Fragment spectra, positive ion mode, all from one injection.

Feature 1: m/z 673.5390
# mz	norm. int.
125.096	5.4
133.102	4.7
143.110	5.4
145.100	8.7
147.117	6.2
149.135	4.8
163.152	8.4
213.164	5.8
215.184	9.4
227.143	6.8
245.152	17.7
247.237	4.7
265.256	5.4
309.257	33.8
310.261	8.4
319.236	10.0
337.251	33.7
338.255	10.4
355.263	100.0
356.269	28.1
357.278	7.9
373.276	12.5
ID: Ion C42H73O6+, likely [M+H]+ of C42H72O6; structure open. Class: Steroids and steroid derivatives. Estimated probability 0.93. RT = 833 s.
Fragment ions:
- 125.096 C8H13O+
- 133.102 C10H13+
- 145.100 C11H13+
- 147.117 C11H15+
- 213.164 C16H21+
- 227.143 C16H19O+
- 245.152 C16H21O2+
- 309.257 C23H33+
- 337.251 C24H33O+
- 355.263 C24H35O2+
- 357.278 C24H37O2+
- 373.276 C24H37O3+
Possible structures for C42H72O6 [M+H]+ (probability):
- CCCCCCC(O)CCCCCCCCCCC(=O)OC1CCC2(C)C(CCC3C2CC(=O)C2(C)C(C(C)CCC(=O)O)CCC32)C1 (in silico): 9%
- CCCCCCCCC=CCCCCCCCC(=O)OC1CCC2(C)C(C1)CC(O)C1C2CC(O)C2(C)C(C(C)CCC(=O)O)CCC12: 7%
- something else: 84%

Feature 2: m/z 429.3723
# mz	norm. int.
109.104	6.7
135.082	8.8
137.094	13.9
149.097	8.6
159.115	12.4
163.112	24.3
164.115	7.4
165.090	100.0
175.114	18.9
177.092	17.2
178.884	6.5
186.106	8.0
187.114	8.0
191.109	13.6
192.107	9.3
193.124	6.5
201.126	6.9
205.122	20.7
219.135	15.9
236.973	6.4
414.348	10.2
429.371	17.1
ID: The ion is C29H49O2+. Estimated probability 0.98. RT = 857 s.
Fragment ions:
- 159.115 C12H15+
- 163.112 C11H15O+
- 165.090 C10H13O2+
- 177.092 C11H13O2+
- 201.126 C14H17O+
- 205.122 C13H17O2+
- 429.371 precursor

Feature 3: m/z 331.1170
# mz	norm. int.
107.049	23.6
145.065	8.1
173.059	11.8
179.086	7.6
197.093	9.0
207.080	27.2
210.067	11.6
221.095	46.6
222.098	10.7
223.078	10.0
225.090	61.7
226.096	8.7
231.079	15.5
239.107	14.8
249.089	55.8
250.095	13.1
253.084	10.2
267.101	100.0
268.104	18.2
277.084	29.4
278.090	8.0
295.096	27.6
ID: Ion C18H19O6+, likely [M+H]+ of C18H18O6; structure open. Estimated probability 0.99. RT = 284 s.
Fragment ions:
- 107.049 C7H7O+
- 145.065 C10H9O+ loss of C8H10O5
- 173.059 C11H9O2+ loss of C7H10O4
- 179.086 C14H11+ loss of C4H8O6
- 207.080 C15H11O+ loss of C3H8O5
- 221.095 C16H13O+ loss of C2H6O5
- 225.090 C15H13O2+ loss of C3H6O4
- 231.079 C17H11O+ loss of CH8O5
- 239.107 C16H15O2+ loss of C2H4O4
- 249.089 C17H13O2+ loss of CH6O4
- 253.084 C16H13O3+ loss of C2H6O3
- 267.101 C17H15O3+ loss of CH2O2 + H2O
- 277.084 C18H13O3+ loss of 3 H2O
- 295.096 C18H15O4+ loss of 2 H2O

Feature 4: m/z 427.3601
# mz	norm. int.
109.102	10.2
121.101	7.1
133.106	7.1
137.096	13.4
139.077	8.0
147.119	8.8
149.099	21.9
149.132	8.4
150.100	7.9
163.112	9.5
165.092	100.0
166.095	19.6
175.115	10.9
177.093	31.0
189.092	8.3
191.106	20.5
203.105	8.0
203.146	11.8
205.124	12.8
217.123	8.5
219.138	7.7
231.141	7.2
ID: The ion is C29H47O2+. Estimated probability 0.94. RT = 728 s.
Fragment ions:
- 109.102 C8H13+
- 121.101 C9H13+
- 137.096 C9H13O+
- 149.132 C11H17+
- 163.112 C11H15O+
- 165.092 C10H13O2+
- 189.092 C12H13O2+
- 191.106 C12H15O2+
- 203.105 C13H15O2+
- 217.123 C14H17O2+
- 219.138 C14H19O2+
Possible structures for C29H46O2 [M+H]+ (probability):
- CC(C)=CCCC(C)=CCCC(C)CCCC1(C)CCc2c(C)c(O)c(C)c(C)c2O1: 48%
- something else: 52%

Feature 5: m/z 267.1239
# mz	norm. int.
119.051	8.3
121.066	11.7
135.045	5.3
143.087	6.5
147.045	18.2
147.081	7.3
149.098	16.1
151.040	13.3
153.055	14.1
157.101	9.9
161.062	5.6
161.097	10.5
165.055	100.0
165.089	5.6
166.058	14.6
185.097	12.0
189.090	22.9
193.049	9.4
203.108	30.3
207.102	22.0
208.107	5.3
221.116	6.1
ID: The ion is C14H19O5+. Estimated probability 0.98. RT = 297 s.
Fragment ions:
- 135.045 C8H7O2+ loss of C6H12O3
- 147.081 C10H11O+ loss of C4H8O4
- 151.040 C8H7O3+ loss of C6H12O2
- 153.055 C8H9O3+ loss of C6H10O2
- 157.101 C12H13+ loss of C2H6O5
- 161.097 C11H13O+ loss of C3H6O4
- 165.055 C9H9O3+ loss of C5H10O2
- 165.089 C10H13O2+ loss of C4H6O3
- 185.097 C13H13O+ loss of CH6O4
- 189.090 C12H13O2+ loss of C2H6O3
- 193.049 C10H9O4+ loss of C4H10O
- 203.108 C13H15O2+ loss of CH2O2 + H2O
- 207.102 C12H15O3+ loss of C2H4O2
- 221.116 C13H17O3+ loss of CH2O2

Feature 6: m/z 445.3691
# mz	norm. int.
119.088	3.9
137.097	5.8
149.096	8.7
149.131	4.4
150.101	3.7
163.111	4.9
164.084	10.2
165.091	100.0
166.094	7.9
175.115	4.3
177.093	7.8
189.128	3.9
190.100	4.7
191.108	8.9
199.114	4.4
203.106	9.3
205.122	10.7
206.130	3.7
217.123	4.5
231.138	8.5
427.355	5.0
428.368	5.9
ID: The ion is C29H49O3+. Class: Prenol lipids. Estimated probability 1.00. RT = 794 s.
Fragment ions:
- 149.096 C10H13O+
- 149.131 C11H17+
- 163.111 C11H15O+
- 165.091 C10H13O2+
- 191.108 C12H15O2+
- 203.106 C13H15O2+
- 205.122 C13H17O2+
- 217.123 C14H17O2+
- 231.138 C15H19O2+
- 427.355 C29H47O2+ loss of H2O
Possible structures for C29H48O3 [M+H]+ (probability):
- Cc1c(C)c2c(c(C)c1O)CC(=O)C(C)(CCCC(C)CCCC(C)CCCC(C)C)O2: 7%
- Cc1c(C)c2c(c(C)c1O)CCC(C)(CCCC(C)CCCC(C)CCCC(C)C=O)O2 (in silico): 5%
- something else: 88%

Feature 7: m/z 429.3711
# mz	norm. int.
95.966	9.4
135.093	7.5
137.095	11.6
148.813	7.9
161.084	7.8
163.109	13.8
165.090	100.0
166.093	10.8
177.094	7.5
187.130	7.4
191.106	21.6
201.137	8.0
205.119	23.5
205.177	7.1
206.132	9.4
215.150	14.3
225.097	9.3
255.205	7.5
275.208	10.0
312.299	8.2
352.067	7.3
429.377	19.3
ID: The ion is C29H49O2+. Estimated probability 0.97. RT = 891 s.
Fragment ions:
- 137.095 C9H13O+
- 165.090 C10H13O2+
- 191.106 C12H15O2+

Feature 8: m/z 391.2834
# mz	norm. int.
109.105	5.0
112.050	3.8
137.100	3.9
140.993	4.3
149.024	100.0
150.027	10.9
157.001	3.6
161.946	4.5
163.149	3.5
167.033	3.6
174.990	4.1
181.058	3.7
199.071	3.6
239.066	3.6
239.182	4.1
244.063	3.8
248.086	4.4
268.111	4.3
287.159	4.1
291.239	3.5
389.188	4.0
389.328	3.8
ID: Ion C24H39O4+, likely [M+H]+ of C24H38O4; structure open. Estimated probability 0.90. RT = 809 s.
Fragment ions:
- 149.024 C8H5O3+
Possible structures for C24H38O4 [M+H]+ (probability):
- Dioctyl Phthalate, CCCCCCCCOC(=O)c1ccccc1C(=O)OCCCCCCCC: 5%
- 2-O-octan-3-yl 1-O-octyl benzene-1,2-dicarboxylate, CCCCCCCCOC(=O)c1ccccc1C(=O)OC(CC)CCCCC: 4%
- 2-hexadecoxycarbonylbenzoic acid, CCCCCCCCCCCCCCCCOC(=O)c1ccccc1C(=O)O: 4%
- something else: 87%

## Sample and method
Listed for the study as a whole: Homo sapiens, Rattus norvegicus
Acquired on: maXis
Preparation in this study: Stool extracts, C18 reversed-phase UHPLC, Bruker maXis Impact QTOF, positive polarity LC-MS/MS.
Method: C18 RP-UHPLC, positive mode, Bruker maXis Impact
Material: stool
Data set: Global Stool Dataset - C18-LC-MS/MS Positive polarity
